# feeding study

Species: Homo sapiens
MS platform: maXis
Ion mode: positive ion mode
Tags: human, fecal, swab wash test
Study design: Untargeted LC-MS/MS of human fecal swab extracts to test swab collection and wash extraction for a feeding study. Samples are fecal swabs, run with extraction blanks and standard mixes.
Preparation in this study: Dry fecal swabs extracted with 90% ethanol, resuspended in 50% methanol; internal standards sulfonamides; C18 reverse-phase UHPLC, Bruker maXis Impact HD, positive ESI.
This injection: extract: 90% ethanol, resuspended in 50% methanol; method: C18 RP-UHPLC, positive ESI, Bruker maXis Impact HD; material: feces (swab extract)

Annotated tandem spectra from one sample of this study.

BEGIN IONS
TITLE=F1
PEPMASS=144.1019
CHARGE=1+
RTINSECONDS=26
98.096 100 C6H12N+ (CH2O2 lost)
81.070 14 C6H9+ (CH5NO2 lost)
144.101 10 precursor
79.055 9 C6H7+ (CH7NO2 lost)
99.099 8
84.080 6 C5H10N+ (C2H4O2 lost)
END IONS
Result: Composition C7H14NO2+; not identified further. (p = 0.92)

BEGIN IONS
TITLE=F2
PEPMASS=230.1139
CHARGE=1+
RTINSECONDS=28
230.114 100 precursor
184.108 91 C8H14N3O2+ (CH2O2 lost)
70.065 37 C4H8N+
139.087 30 C7H11N2O+ (C2H5NO3 lost)
113.070 24 C5H9N2O+
159.076 22 C6H11N2O3+ (C3H5NO lost)
141.064 21 C6H9N2O2+ (C3H7NO2 lost)
212.102 19 C9H14N3O3+ (H2O lost)
138.104 18
95.060 16 C5H7N2+
84.080 13 C5H10N+
144.101 11 C7H14NO2+ (C2H2N2O2 lost)
121.075 10 C7H9N2+
152.070 10 C8H10NO2+ (CH6N2O2 lost)
99.019 10 C3H3N2O2+
183.117 10
166.095 9
110.068 9
91.053 9 C7H7+
137.107 8 C8H13N2+ (CH3NO4 lost)
142.085 8 C7H12NO2+ (C2H4N2O2 lost)
72.080 7 C4H10N+
90.054 7 C3H8NO2+
115.086 6 C5H11N2O+
97.076 6 C5H9N2+
185.113 6
98.062 6
71.050 6 C4H7O+
END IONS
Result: Ion C9H16N3O4+, likely [M+H]+ of C9H15N3O4; structure open. Class: Carboxylic acids and derivatives. (p = 0.90)

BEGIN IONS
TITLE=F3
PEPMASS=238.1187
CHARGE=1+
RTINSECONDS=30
167.118 100 C9H15N2O+ (C2HNO2 lost)
179.057 99
125.071 56 C6H9N2O+
98.059 47 C5H8NO+
70.065 42 C4H8N+
136.074 40 C8H10NO+
151.050 30 C7H7N2O2+ (C4H9NO lost)
195.111 26 C10H15N2O2+ (HNCO lost)
123.048 22
224.089 21
123.081 21
122.096 19 C8H12N+
119.049 18 C8H7O+
110.071 15 C5H8N3+
193.097 14 C10H13N2O2+ (CH3NO lost)
180.060 14
176.059 14
146.058 13 C9H8NO+ (C2H8N2O2 lost)
192.083 13
208.110 12 C10H14N3O2+ (CH2O lost)
191.083 12
165.061 11
134.063 11
91.055 11 C7H7+
113.069 11
168.118 11
84.081 10 C5H10N+
152.051 10
END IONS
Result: Composition C11H16N3O3+; not identified further. This ion alone may not settle the call. (p = 0.94)

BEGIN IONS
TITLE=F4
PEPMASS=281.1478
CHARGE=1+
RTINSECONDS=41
136.076 100 C8H10NO+
91.055 19 C7H7+
119.050 13 C8H7O+
123.079 10
84.081 10 C5H10N+
116.069 9 C5H10NO2+
72.080 6 C4H10N+
145.017 6
165.057 5
110.073 4
124.086 4
103.053 4 C8H7+
END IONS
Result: Ion C14H21N2O4+, likely [M+H]+ of C14H20N2O4; structure open. (p = 0.96).
Structure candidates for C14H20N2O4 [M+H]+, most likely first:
  0.11 CCCC(N)C(=O)NC(Cc1ccc(O)cc1)C(=O)O
  0.05 Tyrosyl-Valine, CC(C)C(NC(=O)C(N)Cc1ccc(O)cc1)C(=O)O
  0.03 CCC(CN)C(=O)NC(Cc1ccc(O)cc1)C(=O)O
  0.81 other

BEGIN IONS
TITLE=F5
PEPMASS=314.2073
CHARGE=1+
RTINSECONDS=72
110.071 100 C5H8N3+
268.204 55
314.209 54 precursor
156.075 42 C6H10N3O2+
157.097 28 C7H13N2O2+
269.207 15
269.182 15 C14H25N2O3+ (CH3NO lost)
149.060 10 C9H9O2+
105.034 9 C7H5O+
139.007 7
111.052 7
166.083 7 C4H12N3O4+
189.034 7
168.063 6
93.046 6 C5H5N2+
97.065 6 C6H9O+
241.157 6
240.186 5
137.096 5 C9H13O+
84.078 5
111.071 5
139.050 5 C6H7N2O2+
135.045 4 C8H7O2+
123.077 4
END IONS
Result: Composition C15H28N3O4+; not identified further. (p = 0.93).
Structure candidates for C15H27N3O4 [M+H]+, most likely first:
  0.13 CCCCCC(O)C(CCO)n1cnc(CC(N)C(=O)O)c1 (in silico)
  0.87 other

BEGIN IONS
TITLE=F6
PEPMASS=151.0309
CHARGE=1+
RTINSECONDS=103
115.054 100 C9H7+ (HCl lost)
116.061 75
151.032 11 precursor
117.066 8
149.015 7
END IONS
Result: Composition C9H8Cl+; not identified further. (p = 0.99)

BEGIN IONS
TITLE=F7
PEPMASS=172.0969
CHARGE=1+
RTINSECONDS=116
126.091 100 C7H12NO+ (CH2O2 lost)
98.097 12 C6H12N+ (C2H2O3 lost)
127.093 10
69.034 9 C4H5O+
104.009 4
END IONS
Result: Ion C8H14NO3+, likely [M+H]+ of C8H13NO3; structure open. (p = 0.95)

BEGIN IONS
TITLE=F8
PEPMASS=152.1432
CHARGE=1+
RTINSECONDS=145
135.117 100 C10H15+ (NH3 lost)
93.070 16 C7H9+ (C3H9N lost)
107.085 11 C8H11+ (C2H7N lost)
79.056 8
136.120 7
77.038 5 C6H5+ (C4H13N lost)
END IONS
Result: Composition C10H18N+; not identified further. Class: Organonitrogen compounds. (p = 1.00)

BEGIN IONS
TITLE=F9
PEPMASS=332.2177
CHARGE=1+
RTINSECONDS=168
173.129 100 C8H17N2O2+
127.122 21 C7H15N2+
110.095 21 C7H12N+
112.113 15 C7H14N+
174.132 13
144.101 11 C7H14NO2+
123.080 8
86.095 8 C5H12N+
88.039 5 C3H6NO2+
184.992 5
84.082 4 C5H10N+
215.019 4
END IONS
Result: Ion C15H30N3O5+, likely [M+H]+ of C15H29N3O5; structure open. (p = 0.95)

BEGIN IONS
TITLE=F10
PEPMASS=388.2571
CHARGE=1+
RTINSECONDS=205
133.087 100 C6H13O3+ (piece *CCOCCOCCO)
89.060 94 C4H9O2+ (piece *CCOCCO)
177.113 38 C8H17O4+ (piece *CCOCCOCCOCCO)
371.228 14 C16H35O9+ (NH3 lost)
243.125 8
129.103 6
120.080 6
134.091 5
327.205 4
221.139 4
END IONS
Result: Best structure, with high confidence: Octaethylene glycol, OCCOCCOCCOCCOCCOCCOCCOCCO (C16H34O9, [M+NH4]+). Class: Organooxygen compounds. (p = 0.90).
Structure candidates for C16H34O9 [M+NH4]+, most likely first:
  0.90 Octaethylene glycol, OCCOCCOCCOCCOCCOCCOCCOCCO
  0.10 other

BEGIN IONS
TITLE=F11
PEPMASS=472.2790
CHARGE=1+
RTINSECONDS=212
133.087 100 C6H13O3+
155.071 63 C8H11O3+
89.060 61 C4H9O2+
455.252 52
111.044 35 C6H7O2+
99.045 34 C5H7O2+
87.045 29 C4H7O2+
261.136 24
309.139 23
131.071 21 C6H11O3+
456.261 19
177.113 19 C8H17O4+
195.122 17 C8H19O5+
129.054 17 C6H9O3+
125.060 16 C7H9O2+
305.163 16
173.082 15 C8H13O4+
175.098 15 C8H15O4+
199.097 14 C10H15O4+
137.061 13
178.117 12
156.076 11
243.122 11 C12H19O5+
367.197 9 C16H31O9+
180.107 9
217.111 9
287.150 8
411.224 8 C18H35O10+ (C2H7NO lost)
END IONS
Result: Composition C20H42NO11+; not identified further. (p = 0.97)

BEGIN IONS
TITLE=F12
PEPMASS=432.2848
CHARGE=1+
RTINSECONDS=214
133.087 100 C6H13O3+
89.060 90 C4H9O2+
177.114 32
415.259 11
134.090 5
221.141 5
175.099 4
END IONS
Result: Composition C18H42NO10+; not identified further. Class: Organooxygen compounds. (p = 1.00)
